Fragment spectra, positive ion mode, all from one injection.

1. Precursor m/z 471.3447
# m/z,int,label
107.0865,132,
109.0998,102,C8H13+
119.0872,96,
121.1015,87,C9H13+
135.1165,156,C10H15+
145.1009,119,C11H13+
147.1195,147,
149.1329,179,C11H17+
159.1168,133,C12H15+
165.0907,999,C10H13O2+
171.1173,90,C13H15+
175.1483,133,C13H19+
187.1471,152,C14H19+
189.1630,125,C14H21+
197.1312,79,C15H17+
201.1630,152,C15H21+
203.1794,118,C15H23+
205.1596,140,C14H21O+
219.1757,89,
299.2007,92,C20H27O2+
313.2146,90,C21H29O2+
369.1711,82,
411.2485,89,
414.2723,90,
435.3239,166,C30H43O2+ (loss of 2 H2O)
436.3268,102,
453.3381,149,C30H45O3+ (loss of H2O)
454.3376,123,
Assignment: The ion is C30H47O4+. Confidence 1.00. RT 482 s.
Candidates for C30H46O4 [M+H]+, with the chance of each: 28% enoxolone, CC1(C(=O)O)CCC2(C)CCC3(C)C(=CC(=O)C4C5(C)CCC(O)C(C)(C)C5CCC43C)C2C1; 12% C=C(C)C1CCC2(C(=O)O)CCC3(C)C(CCC4C5(C)CCC(=O)C(C)(C)C5C(O)CC43C)C12; 60% something else

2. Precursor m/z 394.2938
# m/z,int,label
144.0755,36,
146.1033,35,
147.1135,35,
148.1158,48,
149.0854,35,
163.0999,36,
173.1322,40,C13H17+
175.1073,33,
180.1031,93,
213.1628,52,C16H21+
218.1530,44,C14H20NO+
218.1882,42,C15H24N+
242.0702,35,
250.1872,34,
312.2729,67,
316.2449,35,
330.2817,169,
331.2842,83,
348.2898,36,
356.2639,53,
358.2722,665,C23H36NO2+ (loss of 2 H2O)
359.2780,165,
376.2831,999,C23H38NO3+ (loss of H2O)
377.2866,261,
378.2858,80,
379.2835,36,
392.2692,36,
394.2941,365,precursor
Assignment: The ion is C23H40NO4+. Confidence 0.98. RT 417 s.

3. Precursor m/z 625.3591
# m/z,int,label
126.0916,29,
180.1013,97,C10H14NO2+
289.1552,37,
301.1541,149,C17H21N2O3+
302.1571,49,
329.1516,99,
343.1650,188,C19H23N2O4+
344.1727,465,
345.1745,110,
351.9602,27,
451.2422,26,
466.2289,74,
467.2375,32,
468.2499,999,
469.2522,364,
470.2576,70,
475.9929,25,
477.9875,39,
500.2693,35,
502.2433,28,
540.0078,77,
558.0161,31,
593.3315,727,C33H45N4O6+ (loss of CH4O)
594.3370,324,
595.3359,71,
622.0286,391,
623.0342,186,
625.3571,65,precursor
Assignment: C34H49N4O7+; most likely C34H48N4O7 as [M+H]+. No structure assigned. Likely class: Tetrapyrroles and derivatives. Confidence 0.94. RT 320 s.

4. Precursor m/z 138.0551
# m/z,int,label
65.9151,14,
80.0827,14,
92.0470,16,
93.0490,14,
94.0295,21,C5H4NO+ (loss of C2H4O)
94.0642,14,C6H8N+ (loss of CO2)
95.0372,50,C5H5NO+•
95.9649,14,
106.0295,18,C6H4NO+ (loss of CH4O)
108.0440,107,C6H6NO+ (loss of CH2O)
109.0476,16,
110.0637,22,
110.9464,15,
111.0639,18,
112.0317,21,
119.0432,14,
120.0778,14,
122.0207,15,
124.0379,161,C6H6NO2+ (loss of CH2)
125.0402,18,
125.9594,13,
136.0407,56,
138.0549,999,precursor
Assignment: The ion is C7H8NO2+. Confidence 0.99. RT 66 s.

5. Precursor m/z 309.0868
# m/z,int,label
180.0807,42,C13H10N+
204.0652,23,
205.0753,62,C14H9N2+
206.0836,209,C14H10N2+•
207.0893,90,
217.0748,32,
221.0725,21,
232.0618,30,
233.0691,31,
234.0802,52,
235.0853,82,C15H11N2O+ (loss of C2H2O3)
245.0707,27,
263.0813,999,C16H11N2O2+ (loss of CH2O2)
264.0839,206,
281.0913,101,C16H13N2O3+ (loss of CO)
282.0952,22,
291.0766,33,
309.0843,23,precursor
Assignment: The ion is C17H13N2O4+. Likely class: Harmala alkaloids. Confidence 1.00. RT 311 s.

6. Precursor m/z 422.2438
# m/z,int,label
108.0808,49,C7H10N+
130.0655,999,C9H8N+
131.0682,91,
150.0906,46,C9H12NO+
168.1019,417,C9H14NO2+
169.1048,43,
180.1019,292,C10H14NO2+
181.1048,37,
275.1750,32,
293.1853,95,C16H25N2O3+
295.1431,56,C18H19N2O2+
Assignment: C25H32N3O3+; most likely C25H31N3O3 as [M+H]+. No structure assigned. Confidence 0.90. RT 419 s.

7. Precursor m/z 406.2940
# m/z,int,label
105.0712,191,
107.0859,144,C8H11+
121.1017,185,C9H13+
145.1007,375,C11H13+
147.1160,562,C11H15+
149.1328,213,C11H17+
159.1168,235,C12H15+
161.1316,254,C12H17+
163.1437,147,
184.1178,132,
187.1495,139,
199.1468,267,C15H19+
201.1620,134,C15H21+
213.1629,253,C16H21+
215.1790,392,C16H23+
229.1574,142,C16H21O+
307.2385,189,
309.2556,833,C23H33+ (loss of CH7NO4)
325.2509,999,C23H33O+ (loss of CH7NO3)
326.2541,235,
327.2637,142,
335.2372,195,C24H31O+ (loss of H9NO3)
337.2505,258,
353.2470,538,C24H33O2+ (loss of 2 H2O + NH3)
355.2602,783,
371.2557,686,C24H35O3+ (loss of H2O + NH3)
372.2551,243,C23H34NO3+ (loss of CH6O)
373.2651,178,
Assignment: The ion is C24H40NO4+. Likely class: Steroids and steroid derivatives. Confidence 0.94. RT 479 s.

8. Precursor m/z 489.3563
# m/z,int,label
119.0858,280,C9H11+
123.1163,320,C9H15+
133.1004,377,C10H13+
135.1156,544,C10H15+
145.1001,304,C11H13+
147.1161,361,C11H15+
157.1002,487,C12H13+
159.1156,368,C12H15+
161.1342,252,
162.1111,246,
163.1485,345,C12H19+
165.0908,335,C10H13O2+
173.1304,577,
175.1479,236,C13H19+
179.1415,294,C12H19O+
183.1161,288,C14H15+
187.1470,289,C14H19+
191.1418,251,C13H19O+
221.1525,395,C14H21O2+
285.2205,513,C20H29O+
299.2007,515,C20H27O2+
313.2167,369,C21H29O2+
435.3229,679,C30H43O2+ (loss of 3 H2O)
436.3276,310,
453.3359,999,C30H45O3+ (loss of 2 H2O)
454.3394,312,
469.3401,235,
487.3524,377,
Assignment: The ion is C30H49O5+. Confidence 1.00. RT 484 s.

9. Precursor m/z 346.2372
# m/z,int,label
107.0480,124,C7H7O+
107.0851,50,C8H11+
109.0622,86,
117.0657,74,
123.0437,999,C7H7O2+
124.0470,70,
124.0725,48,
137.0551,70,
143.0491,49,C10H7O+
149.0592,270,C9H9O2+
157.0642,128,C11H9O+
163.0404,78,
163.0746,91,C10H11O2+
167.0573,51,
171.0777,78,
173.1362,107,
177.0899,96,C11H13O2+
183.1236,49,
187.1126,70,C13H15O+
189.0916,53,C12H13O2+
191.0924,54,
193.0483,65,
227.1416,66,C16H19O+
273.1486,81,C17H21O3+ (loss of C4H11N)
296.0959,49,
302.1705,53,
302.6994,51,
346.2359,212,precursor
Assignment: The ion is C21H32NO3+. Confidence 0.94. RT 493 s.

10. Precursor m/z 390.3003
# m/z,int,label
105.0697,110,C8H9+
107.0847,151,C8H11+
119.0851,138,C9H11+
133.1013,115,C10H13+
135.0801,216,C9H11O+
145.1004,288,C11H13+
147.1166,239,C11H15+
149.1318,169,C11H17+
159.1157,200,C12H15+
161.1315,179,C12H17+
163.1479,154,C12H19+
199.1476,259,C15H19+
201.1627,138,C15H21+
209.1317,114,C16H17+
213.1626,166,C16H21+
215.1789,257,C16H23+
227.1429,364,
227.1775,117,C17H23+
245.1525,357,C16H21O2+
309.2564,677,C23H33+ (loss of CH7NO3)
310.2590,114,
319.2405,145,C24H31+ (loss of H9NO3)
337.2519,646,C24H33O+ (loss of 2 H2O + NH3)
338.2554,146,
355.2625,999,C24H35O2+ (loss of H2O + NH3)
356.2658,217,
372.2869,157,C24H38NO2+ (loss of H2O)
390.2984,156,precursor
Assignment: The ion is C24H40NO3+. Likely class: Steroids and steroid derivatives. Confidence 0.98. RT 358 s.

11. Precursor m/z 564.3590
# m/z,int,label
120.0793,243,
133.0862,999,C6H13O3+
134.0917,100,
147.1090,98,
159.0784,129,
164.0637,99,
171.0747,129,
175.0994,133,C11H13NO+•
177.1117,880,C8H17O4+
178.1165,132,
180.1026,119,C10H14NO2+
187.0782,117,
191.1201,100,
201.1195,136,
205.0963,125,
215.1384,197,
221.1368,146,C10H21O5+
223.1043,100,
259.0628,157,
304.1491,111,
335.1433,106,
447.2333,116,
451.2121,133,
501.2439,100,
504.3104,99,
517.6777,121,
547.3316,197,C24H51O13+ (loss of NH3)
548.3300,100,C23H50NO13+ (loss of CH4)
Assignment: The ion is C24H54NO13+. Likely class: Organooxygen compounds. Confidence 0.96. RT 236 s.

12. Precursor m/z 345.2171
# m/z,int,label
118.0661,57,
146.0602,497,C9H8NO+
147.0545,221,C8H7N2O+
159.0665,62,
161.0712,131,C9H9N2O+
162.0538,104,C9H8NO2+
170.0581,141,
172.0405,95,
173.0724,68,
184.0770,166,
185.0709,112,C11H9N2O+
186.0748,59,
187.0845,72,
199.0867,70,C12H11N2O+
201.0655,57,C11H9N2O2+
201.1005,75,C12H13N2O+
205.0593,112,C10H9N2O3+
206.0690,144,C10H10N2O3+•
207.0752,59,
215.0792,62,
216.0667,91,
219.0757,245,C11H11N2O3+
283.2169,87,C19H27N2+ (loss of CH2O3)
284.2000,339,C19H26NO+ (loss of CH3NO2)
285.1952,999,C18H25N2O+ (loss of C2H4O2)
286.1974,102,
299.2054,59,
345.2175,304,precursor
Assignment: C20H29N2O3+; most likely C20H28N2O3 as [M+H]+. No structure assigned. Confidence 0.84. RT 435 s.

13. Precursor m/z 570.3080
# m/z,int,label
133.0995,118,
145.0977,107,
147.1132,115,
161.1303,142,
165.0927,85,
166.0876,78,
168.0993,69,
178.1172,103,
179.1056,94,C11H15O2+
180.0987,245,
196.1299,81,
255.2096,157,C19H27+
256.2143,73,
273.2184,451,
274.2243,129,
383.2923,225,C26H39O2+
384.2989,100,
394.3164,115,
412.3189,316,C27H42NO2+
413.3204,86,
430.3289,999,C27H44NO3+
431.3312,270,
472.3412,150,C29H46NO4+ (loss of H2O4S)
490.3488,628,C29H48NO5+ (loss of SO3)
491.3503,211,
510.2816,208,
567.3809,95,
570.3086,104,precursor
Assignment: C29H48NO8S+; most likely C29H47NO8S as [M+H]+. No structure assigned. Likely class: Steroids and steroid derivatives. Confidence 0.92. RT 381 s.

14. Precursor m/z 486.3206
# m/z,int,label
106.0280,20,C6H4NO+
124.0397,44,C6H6NO2+
135.0829,15,
149.0937,15,
160.1150,22,
168.1008,21,C9H14NO2+
180.1007,23,C10H14NO2+
188.1120,14,
200.1096,21,
202.1207,18,C13H16NO+
243.1756,16,C17H23O+
253.1443,17,C14H21O4+
255.2088,15,
273.2184,27,
383.2910,27,C26H39O2+
430.3277,35,C27H44NO3+ (loss of C2O2)
432.2848,57,C26H40O5+•
433.2940,19,C26H41O5+ (loss of C3H3N)
450.2985,257,C29H40NO3+ (loss of 2 H2O)
451.2981,85,
466.2982,21,
467.2935,15,
468.3104,388,C29H42NO4+ (loss of H2O)
469.3122,125,
470.2529,16,
470.3200,35,
484.3092,18,
486.3212,999,precursor
Assignment: The ion is C29H44NO5+. Confidence 0.97. RT 376 s.

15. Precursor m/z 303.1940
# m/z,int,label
91.0530,199,C7H7+
117.0699,400,C9H9+
119.0833,298,
129.0695,358,C10H9+
133.1004,233,C10H13+
138.0906,226,
143.0847,743,C11H11+
145.0992,461,
147.1170,306,C11H15+
155.0879,492,
157.1008,539,C12H13+
159.1160,873,C12H15+
161.1349,422,
169.1010,260,C13H13+
180.1001,747,
181.1048,241,
183.1183,275,
185.1301,325,
199.1457,536,
203.1034,221,
209.1293,204,
229.1568,277,C16H21O+ (loss of C3H6O2)
229.1927,203,
239.1778,683,C18H23+ (loss of CH2O2 + H2O)
245.1522,238,C16H21O2+ (loss of C3H6O)
257.1906,999,C18H25O+ (loss of CH2O2)
258.1877,211,
285.1837,400,C19H25O2+ (loss of H2O)
Assignment: The ion is C19H27O3+. Confidence 1.00. RT 326 s.

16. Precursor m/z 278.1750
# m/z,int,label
91.0538,49,C7H7+
103.0543,210,C8H7+
105.0689,54,C8H9+
107.0489,49,C7H7O+
108.0823,50,
112.0754,712,C6H10NO+
113.0806,97,
119.0864,65,C9H11+
123.0434,571,C7H7O2+
124.0486,56,
129.0706,78,C10H9+
131.0491,679,C9H7O+
132.0560,84,C9H8O+•
133.0655,172,C9H9O+
134.0697,47,
147.0797,196,C10H11O+
148.0835,102,
149.0589,741,C9H9O2+
150.0635,105,
154.1192,57,
156.1387,52,C9H18NO+
168.1378,819,C10H18NO+
169.1419,113,
175.0738,78,C11H11O2+
193.0839,284,
234.1283,117,
260.1639,106,C16H22NO2+ (loss of H2O)
278.1750,999,precursor
Assignment: C16H24NO3+; most likely C16H23NO3 as [M+H]+. No structure assigned. Confidence 0.80. RT 334 s.
Candidates for C16H23NO3 [M+H]+, with the chance of each: 44% O=C(CCCCc1ccc(O)c(O)c1)N1CCCCC1; 56% something else

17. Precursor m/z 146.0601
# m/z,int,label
89.0360,40,
101.0005,53,
101.0370,185,
102.0389,48,
103.0121,63,
103.0302,40,
103.0557,78,
104.0527,105,
105.0516,47,
105.0659,46,
117.0554,141,
119.0488,81,C8H7O+ (loss of HCN)
120.0483,47,
124.0326,44,
126.0263,36,
127.0414,65,
128.0487,999,C9H6N+ (loss of H2O)
129.0497,219,
129.9911,50,
130.0362,53,
130.0613,145,
131.0675,35,
132.0431,57,C8H6NO+ (loss of CH2)
132.8806,46,
133.0537,52,
144.0422,57,
144.0756,34,
146.0591,115,precursor
Assignment: The ion is C9H8NO+. Possibly formed in the source. Confidence 1.00. RT 173 s.

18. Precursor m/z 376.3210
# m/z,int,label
95.0856,200,C7H11+
105.0710,163,
107.0852,435,C8H11+
109.1013,432,C8H13+
121.1008,348,C9H13+
133.1008,205,C10H13+
135.1164,999,C10H15+
147.1174,209,C11H15+
149.1325,946,C11H17+
153.0921,172,
161.1316,215,C12H17+
163.1112,154,C11H15O+
163.1487,513,C12H19+
175.1484,198,C13H19+
177.1262,194,C12H17O+
177.1633,165,C13H21+
181.1220,179,C11H17O2+
189.1628,204,C14H21+
195.1382,372,C12H19O2+
203.1790,204,C15H23+
217.1945,178,C16H25+
223.1655,146,
249.1831,299,C16H25O2+
263.2000,248,C17H27O2+
277.2169,169,C18H29O2+ (loss of C6H13N)
359.2931,739,C24H39O2+ (loss of NH3)
360.2958,242,
376.3186,251,precursor
Assignment: The ion is C24H42NO2+. Likely class: Steroids and steroid derivatives. Confidence 1.00. RT 433 s.

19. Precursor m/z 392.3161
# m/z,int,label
107.0855,139,C8H11+
109.1013,116,C8H13+
119.0854,122,C9H11+
121.1010,151,C9H13+
133.1006,162,C10H13+
135.1164,228,C10H15+
147.1165,248,C11H15+
149.1322,179,C11H17+
161.1322,270,C12H17+
163.1480,133,C12H19+
175.1475,133,C13H19+
187.1488,97,C14H19+
193.1215,117,C12H17O2+
195.1375,132,C12H19O2+
201.1631,184,C15H21+
215.1794,207,C16H23+
221.1543,179,C14H21O2+
229.1933,98,C17H25+
247.1692,200,C16H23O2+
249.1848,111,C16H25O2+
261.1850,178,C17H25O2+
275.2004,135,C18H27O2+
321.2578,100,C24H33+ (loss of H9NO3)
339.2681,108,C24H35O+ (loss of 2 H2O + NH3)
357.2790,999,C24H37O2+ (loss of H2O + NH3)
358.2834,208,
374.3058,493,C24H40NO2+ (loss of H2O)
375.3085,105,
Assignment: The ion is C24H42NO3+. Likely class: Steroids and steroid derivatives. Confidence 1.00. RT 388 s.

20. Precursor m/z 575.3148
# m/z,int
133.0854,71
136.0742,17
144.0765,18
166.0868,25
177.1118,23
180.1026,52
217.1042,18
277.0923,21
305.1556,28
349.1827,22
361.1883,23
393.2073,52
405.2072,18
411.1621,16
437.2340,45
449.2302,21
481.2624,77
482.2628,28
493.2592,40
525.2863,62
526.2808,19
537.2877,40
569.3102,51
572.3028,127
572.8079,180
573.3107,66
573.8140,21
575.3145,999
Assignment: No confident match or formula. RT 292 s.

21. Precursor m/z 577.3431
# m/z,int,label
101.0597,76,C5H9O2+
120.0821,83,
128.0649,67,
129.1006,63,
133.0852,999,C6H13O3+
134.0937,64,
135.0913,55,
145.0850,196,C7H13O3+
151.0934,75,
155.0866,53,
177.1124,269,C8H17O4+
178.1162,67,
180.1040,55,
184.1145,56,
187.1109,62,C13H15O+
189.1111,128,C9H17O4+
195.1216,60,C8H19O5+
201.1209,85,
205.0882,59,
207.1129,86,
215.1361,83,
221.1370,55,C10H21O5+
233.1436,61,
245.0879,61,C7H17O9+
246.1369,54,
263.1360,57,
269.1519,55,C18H21O2+
272.1628,173,
Assignment: The ion is C25H53O14+. Another ion of the same compound would help confirm this. Confidence 0.96. RT 225 s.

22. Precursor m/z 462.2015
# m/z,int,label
128.0495,37,
130.0649,999,C9H8N+
131.0674,38,
143.0847,53,C11H11+
145.0979,48,C6H13N2O2+
147.0784,40,
160.0795,39,
165.0901,44,C10H13O2+
168.1049,48,
180.1007,50,C10H14NO2+
200.0921,41,C9H14NO4+
225.1107,36,
227.1201,61,
251.1823,50,
255.1112,84,C15H15N2O2+
273.1228,476,C15H17N2O3+
274.1218,75,C19H16NO+
303.1621,37,
315.1310,50,C17H19N2O4+
316.1332,55,C21H18NO2+
333.1449,391,C17H21N2O5+
334.1480,97,
335.1557,59,C24H19N2+
342.2010,35,
345.1437,125,C18H21N2O5+
346.1482,67,
402.1782,35,
442.3175,37,
Assignment: The ion is C26H28N3O5+. Confidence 0.99. RT 394 s.

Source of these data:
Organisms in the study include: Homo sapiens, Rattus norvegicus
Acquired on: maXis
Preparation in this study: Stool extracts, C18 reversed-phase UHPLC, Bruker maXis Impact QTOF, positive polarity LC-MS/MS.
Material: stool
Method: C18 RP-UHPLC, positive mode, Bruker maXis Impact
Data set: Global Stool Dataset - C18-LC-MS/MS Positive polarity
